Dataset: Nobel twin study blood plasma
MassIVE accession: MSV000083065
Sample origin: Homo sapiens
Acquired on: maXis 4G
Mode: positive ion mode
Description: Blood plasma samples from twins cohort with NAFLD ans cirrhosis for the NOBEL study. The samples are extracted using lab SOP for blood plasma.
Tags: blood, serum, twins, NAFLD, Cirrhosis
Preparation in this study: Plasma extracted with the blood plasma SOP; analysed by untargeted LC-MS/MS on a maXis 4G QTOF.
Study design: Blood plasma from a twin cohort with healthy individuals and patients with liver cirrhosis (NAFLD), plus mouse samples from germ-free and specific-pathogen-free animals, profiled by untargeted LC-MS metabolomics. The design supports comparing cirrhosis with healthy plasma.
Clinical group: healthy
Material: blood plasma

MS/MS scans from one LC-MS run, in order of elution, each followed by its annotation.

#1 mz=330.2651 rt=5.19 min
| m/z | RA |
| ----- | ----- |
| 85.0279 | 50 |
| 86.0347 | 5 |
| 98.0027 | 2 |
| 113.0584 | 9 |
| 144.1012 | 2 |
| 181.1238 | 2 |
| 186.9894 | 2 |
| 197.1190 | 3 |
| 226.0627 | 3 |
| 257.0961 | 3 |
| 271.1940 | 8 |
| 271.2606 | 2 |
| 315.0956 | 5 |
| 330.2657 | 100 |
The ion is C18H36NO4+.
Assigned peaks: m/z 85.0279 C4H5O2+; m/z 181.1238 C11H17O2+ loss of C7H19NO2; m/z 330.2657 C18H36NO4+ precursor

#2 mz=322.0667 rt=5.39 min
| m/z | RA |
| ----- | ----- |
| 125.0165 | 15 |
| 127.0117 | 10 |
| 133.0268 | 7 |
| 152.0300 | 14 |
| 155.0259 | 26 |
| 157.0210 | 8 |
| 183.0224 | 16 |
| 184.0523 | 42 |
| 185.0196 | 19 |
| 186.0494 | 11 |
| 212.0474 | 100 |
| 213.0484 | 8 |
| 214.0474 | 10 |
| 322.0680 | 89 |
C16H16ClNO2S, [M+H]+: Clopidogrel or an isomer (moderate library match). C1CN(C(C(=O)OC)c2ccccc2Cl)Cc2ccsc21.
Assigned peaks: m/z 125.0165 C7H6Cl+ loss of C9H11NO2S; m/z 152.0300 C5H11ClNS+ loss of C11H6O2; m/z 155.0259 C8H8ClO+ loss of C8H9NOS; m/z 184.0523 C9H11ClNO+ loss of C7H6OS; m/z 185.0196 C9H10ClS+ loss of C7H7NO2; m/z 186.0494 C12H10S+•; m/z 212.0474 C10H11ClNO2+ loss of C6H6S; m/z 322.0680 C16H17ClNO2S+ precursor

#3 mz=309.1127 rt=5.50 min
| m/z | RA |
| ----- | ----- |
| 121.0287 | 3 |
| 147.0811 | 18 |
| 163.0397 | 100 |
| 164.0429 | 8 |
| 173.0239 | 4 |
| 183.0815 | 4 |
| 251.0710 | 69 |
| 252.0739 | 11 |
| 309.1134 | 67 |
The ion is C19H17O4+.
Assigned peaks: m/z 147.0811 C10H11O+ loss of C9H6O3; m/z 163.0397 C9H7O3+ loss of C10H10O; m/z 183.0815 C13H11O+ loss of C6H6O3; m/z 251.0710 C16H11O3+ loss of C3H6O; m/z 309.1134 C19H17O4+ precursor

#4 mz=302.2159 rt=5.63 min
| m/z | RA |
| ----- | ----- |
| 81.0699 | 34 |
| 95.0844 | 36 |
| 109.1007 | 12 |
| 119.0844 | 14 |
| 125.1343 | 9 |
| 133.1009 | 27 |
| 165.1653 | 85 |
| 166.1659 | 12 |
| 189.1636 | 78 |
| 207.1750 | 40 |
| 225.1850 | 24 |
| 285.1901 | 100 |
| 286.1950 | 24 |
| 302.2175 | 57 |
The ion is C16H32NO2S+.
Assigned peaks: m/z 81.0699 C6H9+; m/z 109.1007 C8H13+ loss of C8H19NO2S; m/z 133.1009 C10H13+ loss of C6H19NO2S; m/z 189.1636 C14H21+ loss of C2H11NO2S; m/z 207.1750 C14H23O+ loss of C2H9NOS; m/z 225.1850 C14H25O2+ loss of C2H7NS; m/z 285.1901 C16H29O2S+ loss of NH3; m/z 302.2175 C16H32NO2S+ precursor

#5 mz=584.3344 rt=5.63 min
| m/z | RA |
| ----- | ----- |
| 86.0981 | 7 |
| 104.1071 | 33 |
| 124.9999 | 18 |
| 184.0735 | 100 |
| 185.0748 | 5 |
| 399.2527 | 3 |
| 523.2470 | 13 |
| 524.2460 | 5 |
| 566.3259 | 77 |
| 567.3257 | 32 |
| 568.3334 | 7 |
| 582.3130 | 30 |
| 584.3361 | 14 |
C30H51NO8P+; most likely C30H50NO8P as [M+H]+. No structure assigned.
Assigned peaks: m/z 104.1071 C5H14NO+; m/z 124.9999 C2H6O4P+; m/z 184.0735 C5H15NO4P+; m/z 566.3259 C30H49NO7P+ loss of H2O; m/z 584.3361 C30H51NO8P+ precursor

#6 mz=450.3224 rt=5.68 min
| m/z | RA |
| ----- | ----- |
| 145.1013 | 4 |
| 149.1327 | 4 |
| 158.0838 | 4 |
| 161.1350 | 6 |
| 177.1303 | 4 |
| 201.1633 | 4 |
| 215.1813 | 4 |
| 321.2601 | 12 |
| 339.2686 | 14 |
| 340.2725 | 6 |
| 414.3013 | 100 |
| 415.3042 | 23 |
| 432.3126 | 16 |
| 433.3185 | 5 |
C26H43NO5, [M+H]+: Glycoursodeoxycholic acid or an isomer (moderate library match). CC(CCC(=O)NCC(=O)O)C1CCC2C3C(O)CC4CC(O)CCC4(C)C3CCC12C.
Assigned peaks: m/z 201.1633 C15H21+; m/z 321.2601 C24H33+ loss of C2H11NO5; m/z 339.2686 C24H35O+ loss of C2H9NO4; m/z 414.3013 C26H40NO3+ loss of 2 H2O; m/z 432.3126 C26H42NO4+ loss of H2O

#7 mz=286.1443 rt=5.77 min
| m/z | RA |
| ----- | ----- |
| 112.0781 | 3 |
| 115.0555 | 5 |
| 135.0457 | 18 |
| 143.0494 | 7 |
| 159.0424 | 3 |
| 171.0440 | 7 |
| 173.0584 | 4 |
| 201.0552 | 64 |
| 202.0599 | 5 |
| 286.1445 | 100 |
Level 2: Piperine | C17H19NO3 | [M+H]+ | C1CCN(C(=O)C=CC=Cc2ccc3c(c2)OCO3)CC1 Isomers are not excluded.
Assigned peaks: m/z 115.0555 C9H7+ loss of C8H13NO3; m/z 143.0494 C10H7O+ loss of C7H13NO2; m/z 171.0440 C11H7O2+ loss of C6H13NO; m/z 201.0552 C12H9O3+ (piece *C(=O)C=CC=Cc1ccc2c(c1)OCO2); m/z 286.1445 C17H20NO3+ precursor

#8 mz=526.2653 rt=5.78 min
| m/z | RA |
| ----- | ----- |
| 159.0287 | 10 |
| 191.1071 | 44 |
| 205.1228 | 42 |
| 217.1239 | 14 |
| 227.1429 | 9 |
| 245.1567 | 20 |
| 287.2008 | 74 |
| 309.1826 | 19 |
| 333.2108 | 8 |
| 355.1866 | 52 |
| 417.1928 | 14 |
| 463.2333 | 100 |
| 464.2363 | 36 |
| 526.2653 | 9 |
The ion is C26H40NO10+.
Assigned peaks: m/z 159.0287 C6H7O5+; m/z 191.1071 C12H15O2+; m/z 205.1228 C13H17O2+; m/z 217.1239 C14H17O2+; m/z 227.1429 C16H19O+; m/z 287.2008 C19H27O2+; m/z 417.1928 C23H29O7+ loss of C3H11NO3; m/z 463.2333 C25H35O8+ loss of CH5NO2; m/z 526.2653 C26H40NO10+ precursor

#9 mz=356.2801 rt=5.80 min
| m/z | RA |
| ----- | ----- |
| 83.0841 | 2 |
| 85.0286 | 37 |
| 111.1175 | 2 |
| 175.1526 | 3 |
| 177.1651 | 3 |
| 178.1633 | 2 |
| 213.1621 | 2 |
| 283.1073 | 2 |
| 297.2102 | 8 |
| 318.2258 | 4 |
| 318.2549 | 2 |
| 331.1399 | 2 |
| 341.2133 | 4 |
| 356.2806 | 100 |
The ion is C20H38NO4+.
Assigned peaks: m/z 85.0286 C4H5O2+; m/z 111.1175 C8H15+; m/z 177.1651 C13H21+ loss of C7H17NO4; m/z 356.2806 C20H38NO4+ precursor

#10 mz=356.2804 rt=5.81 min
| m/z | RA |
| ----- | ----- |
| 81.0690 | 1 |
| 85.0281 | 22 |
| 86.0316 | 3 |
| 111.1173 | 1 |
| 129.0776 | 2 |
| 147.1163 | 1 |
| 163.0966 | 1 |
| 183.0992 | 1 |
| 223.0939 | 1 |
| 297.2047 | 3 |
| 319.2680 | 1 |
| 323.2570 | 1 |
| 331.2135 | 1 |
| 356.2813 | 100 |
The ion is C20H38NO4+.
Assigned peaks: m/z 85.0281 C4H5O2+; m/z 111.1173 C8H15+; m/z 147.1163 C11H15+; m/z 163.0966 C7H15O4+ loss of C13H23N; m/z 356.2813 C20H38NO4+ precursor

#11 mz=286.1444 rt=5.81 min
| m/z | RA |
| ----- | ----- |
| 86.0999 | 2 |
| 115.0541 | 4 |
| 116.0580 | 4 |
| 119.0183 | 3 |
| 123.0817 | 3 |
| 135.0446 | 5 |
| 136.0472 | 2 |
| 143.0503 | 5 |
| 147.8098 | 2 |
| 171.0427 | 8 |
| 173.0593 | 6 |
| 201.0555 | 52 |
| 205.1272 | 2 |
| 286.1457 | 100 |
Tentative: Piperine (C17H19NO3, [M+H]+), O=C(C=CC=Cc1ccc2c(c1)OCO2)N1CCCCC1, or a close isomer.
Assigned peaks: m/z 115.0541 C9H7+ loss of C8H13NO3; m/z 135.0446 C8H7O2+ loss of C9H13NO; m/z 143.0503 C10H7O+ loss of C7H13NO2; m/z 173.0593 C11H9O2+ loss of C6H11NO; m/z 201.0555 C12H9O3+ loss of C5H11N; m/z 286.1457 C17H20NO3+ precursor

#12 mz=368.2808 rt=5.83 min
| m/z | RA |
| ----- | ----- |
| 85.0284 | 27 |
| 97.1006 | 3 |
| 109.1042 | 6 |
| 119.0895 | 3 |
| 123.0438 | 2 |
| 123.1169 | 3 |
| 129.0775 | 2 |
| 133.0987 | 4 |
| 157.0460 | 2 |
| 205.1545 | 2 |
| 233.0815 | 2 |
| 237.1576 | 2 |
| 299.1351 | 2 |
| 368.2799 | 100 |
The ion is C21H38NO4+.
Assigned peaks: m/z 85.0284 C4H5O2+; m/z 97.1006 C7H13+; m/z 123.0438 C7H7O2+; m/z 123.1169 C9H15+; m/z 368.2799 C21H38NO4+ precursor

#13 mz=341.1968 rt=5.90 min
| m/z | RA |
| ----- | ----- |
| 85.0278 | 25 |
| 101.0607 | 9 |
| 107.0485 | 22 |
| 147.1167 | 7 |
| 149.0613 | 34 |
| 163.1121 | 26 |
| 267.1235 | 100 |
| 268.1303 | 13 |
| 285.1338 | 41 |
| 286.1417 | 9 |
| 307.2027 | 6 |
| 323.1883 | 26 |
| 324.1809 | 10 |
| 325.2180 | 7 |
C18H29O6+; most likely C18H28O6 as [M+H]+. No structure assigned.
Ranked candidates for C18H28O6 [M+H]+: CC(C)(C)c1cc(CCC(=O)OCC(CO)(CO)CO)ccc1O (in silico) 21%; other 79%
Assigned peaks: m/z 85.0278 C4H5O2+; m/z 101.0607 C5H9O2+; m/z 107.0485 C7H7O+; m/z 147.1167 C11H15+ loss of C7H14O6; m/z 163.1121 C11H15O+ loss of C7H14O5; m/z 267.1235 C14H19O5+ loss of C4H10O; m/z 268.1303 C14H20O5+•; m/z 285.1338 C14H21O6+ loss of C4H8

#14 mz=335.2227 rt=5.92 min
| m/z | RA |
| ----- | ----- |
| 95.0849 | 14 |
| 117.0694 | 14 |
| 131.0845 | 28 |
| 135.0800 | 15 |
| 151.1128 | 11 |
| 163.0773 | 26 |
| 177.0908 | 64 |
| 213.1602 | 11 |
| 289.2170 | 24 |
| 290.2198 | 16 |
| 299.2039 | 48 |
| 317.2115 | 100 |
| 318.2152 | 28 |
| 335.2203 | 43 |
The ion is C20H31O4+.
Assigned peaks: m/z 95.0849 C7H11+; m/z 117.0694 C9H9+; m/z 135.0800 C9H11O+; m/z 151.1128 C10H15O+ loss of C10H16O3; m/z 177.0908 C11H13O2+ loss of C9H18O2; m/z 289.2170 C19H29O2+ loss of CH2O2; m/z 317.2115 C20H29O3+ loss of H2O; m/z 335.2203 C20H31O4+ precursor

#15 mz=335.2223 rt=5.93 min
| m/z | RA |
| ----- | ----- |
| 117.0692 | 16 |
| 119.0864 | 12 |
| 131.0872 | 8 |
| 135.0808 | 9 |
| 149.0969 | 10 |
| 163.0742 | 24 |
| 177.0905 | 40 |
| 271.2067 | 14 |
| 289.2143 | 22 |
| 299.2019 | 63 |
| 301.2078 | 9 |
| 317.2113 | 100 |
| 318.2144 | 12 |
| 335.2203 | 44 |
The ion is C20H31O4+.
Assigned peaks: m/z 117.0692 C9H9+; m/z 119.0864 C9H11+; m/z 135.0808 C9H11O+; m/z 149.0969 C10H13O+ loss of C10H18O3; m/z 177.0905 C11H13O2+ loss of C9H18O2; m/z 271.2067 C19H27O+ loss of CH2O2 + H2O; m/z 299.2019 C20H27O2+ loss of 2 H2O; m/z 317.2113 C20H29O3+ loss of H2O; m/z 335.2203 C20H31O4+ precursor

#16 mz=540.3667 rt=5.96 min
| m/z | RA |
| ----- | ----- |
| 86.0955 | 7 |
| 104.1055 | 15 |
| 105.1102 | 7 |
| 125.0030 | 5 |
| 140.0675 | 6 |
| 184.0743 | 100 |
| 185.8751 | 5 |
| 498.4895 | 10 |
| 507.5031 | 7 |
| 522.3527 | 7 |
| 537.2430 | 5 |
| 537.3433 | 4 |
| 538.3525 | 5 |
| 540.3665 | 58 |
The ion is C26H55NO8P+. Likely class: Glycerophospholipids.
Assigned peaks: m/z 184.0743 C5H15NO4P+; m/z 540.3665 C26H55NO8P+ precursor

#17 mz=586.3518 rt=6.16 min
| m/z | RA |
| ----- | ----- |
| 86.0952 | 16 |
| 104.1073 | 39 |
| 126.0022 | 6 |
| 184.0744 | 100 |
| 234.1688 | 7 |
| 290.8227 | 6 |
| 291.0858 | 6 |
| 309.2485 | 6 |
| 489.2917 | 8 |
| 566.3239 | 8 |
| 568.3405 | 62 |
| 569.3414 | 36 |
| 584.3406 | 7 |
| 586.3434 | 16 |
The ion is C28H54NNaO8P+. Another ion of the same compound would help confirm this.
Assigned peaks: m/z 104.1073 C5H14NO+; m/z 568.3405 C28H52NNaO7P+ loss of H2O

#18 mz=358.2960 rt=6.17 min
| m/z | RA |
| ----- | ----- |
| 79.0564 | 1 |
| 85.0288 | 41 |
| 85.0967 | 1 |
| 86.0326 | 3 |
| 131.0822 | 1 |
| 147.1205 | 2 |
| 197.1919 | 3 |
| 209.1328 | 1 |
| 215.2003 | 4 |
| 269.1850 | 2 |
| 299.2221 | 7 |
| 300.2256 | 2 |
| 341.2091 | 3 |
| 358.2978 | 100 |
The ion is C20H40NO4+.
Assigned peaks: m/z 85.0288 C4H5O2+; m/z 215.2003 C13H27O2+ loss of C7H13NO2; m/z 299.2221 C17H31O4+ loss of C3H9N; m/z 358.2978 C20H40NO4+ precursor

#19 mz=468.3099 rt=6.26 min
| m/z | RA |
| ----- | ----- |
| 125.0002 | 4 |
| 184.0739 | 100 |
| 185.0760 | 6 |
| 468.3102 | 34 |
The ion is C22H47NO7P+.
Assigned peaks: m/z 184.0739 C5H15NO4P+; m/z 468.3102 C22H47NO7P+ precursor

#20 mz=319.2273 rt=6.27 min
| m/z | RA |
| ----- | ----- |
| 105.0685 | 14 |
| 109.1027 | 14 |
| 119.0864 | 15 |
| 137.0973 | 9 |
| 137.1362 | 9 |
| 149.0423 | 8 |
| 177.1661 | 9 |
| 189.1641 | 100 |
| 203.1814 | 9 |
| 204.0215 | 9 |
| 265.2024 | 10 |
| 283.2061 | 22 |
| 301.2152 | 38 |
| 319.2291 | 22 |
The ion is C20H31O3+.
Assigned peaks: m/z 119.0864 C9H11+; m/z 137.0973 C9H13O+ loss of C11H18O2; m/z 189.1641 C14H21+ loss of C6H10O3; m/z 283.2061 C20H27O+ loss of 2 H2O; m/z 301.2152 C20H29O2+ loss of H2O; m/z 319.2291 C20H31O3+ precursor

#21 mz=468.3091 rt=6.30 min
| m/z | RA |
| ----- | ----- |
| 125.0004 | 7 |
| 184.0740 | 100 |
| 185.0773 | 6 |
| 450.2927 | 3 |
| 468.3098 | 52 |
The ion is C22H47NO7P+. Likely class: Glycerophospholipids.
Assigned peaks: m/z 125.0004 C2H6O4P+; m/z 184.0740 C5H15NO4P+; m/z 468.3098 C22H47NO7P+ precursor

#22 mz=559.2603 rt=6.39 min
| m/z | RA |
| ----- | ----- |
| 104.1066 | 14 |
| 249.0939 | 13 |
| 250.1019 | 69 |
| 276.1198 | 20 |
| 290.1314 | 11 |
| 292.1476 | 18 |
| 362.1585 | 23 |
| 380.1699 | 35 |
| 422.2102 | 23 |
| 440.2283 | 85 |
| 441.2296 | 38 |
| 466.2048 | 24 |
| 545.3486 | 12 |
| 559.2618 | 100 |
C33H36FN2O5+; most likely C33H35FN2O5 as [M+H]+. No structure assigned.
Assigned peaks: m/z 104.1066 C5H14NO+; m/z 249.0939 C14H14FO3+; m/z 250.1019 C17H13FN+; m/z 276.1198 C19H15FN+; m/z 380.1699 C26H21FN2+•; m/z 559.2618 C33H36FN2O5+ precursor

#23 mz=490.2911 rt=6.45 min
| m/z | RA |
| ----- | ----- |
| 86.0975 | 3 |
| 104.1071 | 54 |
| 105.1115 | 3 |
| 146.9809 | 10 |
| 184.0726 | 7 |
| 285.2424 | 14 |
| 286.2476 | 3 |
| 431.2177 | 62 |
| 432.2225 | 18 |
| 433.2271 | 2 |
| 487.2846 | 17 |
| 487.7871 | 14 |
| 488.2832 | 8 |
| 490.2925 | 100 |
C22H46NO7P, [M+Na]+: LPC 14:0 or an isomer (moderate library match).
Assigned peaks: m/z 86.0975 C5H12N+; m/z 104.1071 C5H14NO+; m/z 184.0726 C9H12O4+•; m/z 285.2424 C17H33O3+; m/z 431.2177 C19H37NaO7P+ loss of C3H9N; m/z 490.2925 C22H46NNaO7P+ precursor

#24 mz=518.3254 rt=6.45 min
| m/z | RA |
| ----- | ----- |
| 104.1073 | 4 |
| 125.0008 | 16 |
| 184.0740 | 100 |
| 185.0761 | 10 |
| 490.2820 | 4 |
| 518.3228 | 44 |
Fragments are those of a lysophosphatidylcholine. Mass fits LPC 18:3, C26H48NO7P, as [M+H]+.
Assigned peaks: m/z 125.0008 C2H6O4P+; m/z 184.0740 C5H15NO4P+; m/z 518.3228 C26H49NO7P+ precursor

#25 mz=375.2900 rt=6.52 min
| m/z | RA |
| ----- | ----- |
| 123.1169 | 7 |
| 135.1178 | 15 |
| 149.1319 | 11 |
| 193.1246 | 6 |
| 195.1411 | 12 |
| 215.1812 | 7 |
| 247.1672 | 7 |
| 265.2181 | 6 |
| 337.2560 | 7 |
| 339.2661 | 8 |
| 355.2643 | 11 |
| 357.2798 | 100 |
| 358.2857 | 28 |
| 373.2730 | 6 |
The ion is C24H39O3+.
Assigned peaks: m/z 123.1169 C9H15+; m/z 135.1178 C10H15+; m/z 149.1319 C11H17+; m/z 215.1812 C16H23+ loss of C8H16O3; m/z 265.2181 C17H29O2+ loss of C7H10O; m/z 357.2798 C24H37O2+ loss of H2O

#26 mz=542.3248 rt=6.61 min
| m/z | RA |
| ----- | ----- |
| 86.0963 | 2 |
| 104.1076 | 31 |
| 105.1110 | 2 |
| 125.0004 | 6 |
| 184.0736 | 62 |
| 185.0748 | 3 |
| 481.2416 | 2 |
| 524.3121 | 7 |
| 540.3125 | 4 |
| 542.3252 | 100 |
Lipid: LPC 20:5 (C28H48NO7P, [M+H]+).
Assigned peaks: m/z 104.1076 C5H14NO+; m/z 125.0004 C2H6O4P+; m/z 184.0736 C5H15NO4P+; m/z 524.3121 C28H47NO6P+ loss of H2O; m/z 542.3252 C28H49NO7P+ precursor

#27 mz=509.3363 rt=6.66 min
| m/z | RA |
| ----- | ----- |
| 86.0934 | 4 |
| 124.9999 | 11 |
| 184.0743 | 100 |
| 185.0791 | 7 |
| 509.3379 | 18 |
The ion is C24H50N2O7P+.
Assigned peaks: m/z 124.9999 C2H6O4P+; m/z 184.0743 C5H15NO4P+; m/z 509.3379 C24H50N2O7P+ precursor

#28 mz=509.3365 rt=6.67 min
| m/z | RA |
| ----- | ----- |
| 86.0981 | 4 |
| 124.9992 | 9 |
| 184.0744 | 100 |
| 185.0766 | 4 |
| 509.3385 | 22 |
The ion is C24H50N2O7P+.
Assigned peaks: m/z 184.0744 C5H15NO4P+; m/z 509.3385 C24H50N2O7P+ precursor

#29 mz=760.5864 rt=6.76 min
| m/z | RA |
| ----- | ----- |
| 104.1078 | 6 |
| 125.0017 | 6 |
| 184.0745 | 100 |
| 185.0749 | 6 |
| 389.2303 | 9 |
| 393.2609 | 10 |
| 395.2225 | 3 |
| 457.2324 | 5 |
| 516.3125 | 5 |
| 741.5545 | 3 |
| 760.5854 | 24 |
PC 34:1, C42H82NO8P, [M+H]+; phosphatidylcholine by its class-specific fragments.
Assigned peaks: m/z 104.1078 C5H14NO+; m/z 184.0745 C5H15NO4P+; m/z 389.2303 C16H38O8P+; m/z 760.5854 C42H83NO8P+ precursor

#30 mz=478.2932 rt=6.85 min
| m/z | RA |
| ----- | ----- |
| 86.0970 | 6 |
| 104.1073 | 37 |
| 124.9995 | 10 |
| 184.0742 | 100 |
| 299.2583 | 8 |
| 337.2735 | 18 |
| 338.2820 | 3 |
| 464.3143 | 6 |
The ion is C23H45NO7P+. Likely class: Glycerophospholipids.
Assigned peaks: m/z 86.0970 C5H12N+; m/z 104.1073 C5H14NO+; m/z 124.9995 C2H6O4P+; m/z 184.0742 C5H15NO4P+; m/z 299.2583 C18H35O3+ loss of C5H10NO4P; m/z 337.2735 C21H37O3+ loss of C2H8NO4P

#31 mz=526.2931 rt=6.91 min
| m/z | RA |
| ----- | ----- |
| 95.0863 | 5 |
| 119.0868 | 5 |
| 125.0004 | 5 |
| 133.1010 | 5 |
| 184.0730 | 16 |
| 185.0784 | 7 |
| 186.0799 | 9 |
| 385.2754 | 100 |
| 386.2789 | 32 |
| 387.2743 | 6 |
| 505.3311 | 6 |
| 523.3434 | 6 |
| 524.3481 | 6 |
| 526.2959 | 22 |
The ion is C27H45NO7P+. Likely class: Glycerophospholipids.
Assigned peaks: m/z 95.0863 C7H11+; m/z 119.0868 C9H11+; m/z 125.0004 C2H6O4P+; m/z 133.1010 C10H13+; m/z 184.0730 C5H15NO4P+; m/z 385.2754 C25H37O3+ loss of C2H8NO4P; m/z 526.2959 C27H45NO7P+ precursor

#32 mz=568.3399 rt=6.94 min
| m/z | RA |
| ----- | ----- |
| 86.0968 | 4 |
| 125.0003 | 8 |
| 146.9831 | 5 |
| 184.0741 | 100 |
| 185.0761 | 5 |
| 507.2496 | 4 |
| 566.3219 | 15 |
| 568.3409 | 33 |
The ion is C30H51NO7P+.
Assigned peaks: m/z 125.0003 C2H6O4P+; m/z 184.0741 C5H15NO4P+; m/z 568.3409 C30H51NO7P+ precursor

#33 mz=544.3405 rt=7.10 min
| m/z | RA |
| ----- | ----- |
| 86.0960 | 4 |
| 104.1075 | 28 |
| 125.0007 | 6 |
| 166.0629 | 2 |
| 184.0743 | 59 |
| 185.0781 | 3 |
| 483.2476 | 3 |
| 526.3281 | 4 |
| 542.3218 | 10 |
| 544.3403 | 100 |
LPC 20:4, C28H50NO7P, [M+H]+; lysophosphatidylcholine by its class-specific fragments.
Assigned peaks: m/z 86.0960 C5H12N+; m/z 104.1075 C5H14NO+; m/z 125.0007 C2H6O4P+; m/z 166.0629 C5H13NO3P+; m/z 184.0743 C5H15NO4P+; m/z 526.3281 C28H49NO6P+ loss of H2O; m/z 544.3403 C28H51NO7P+ precursor
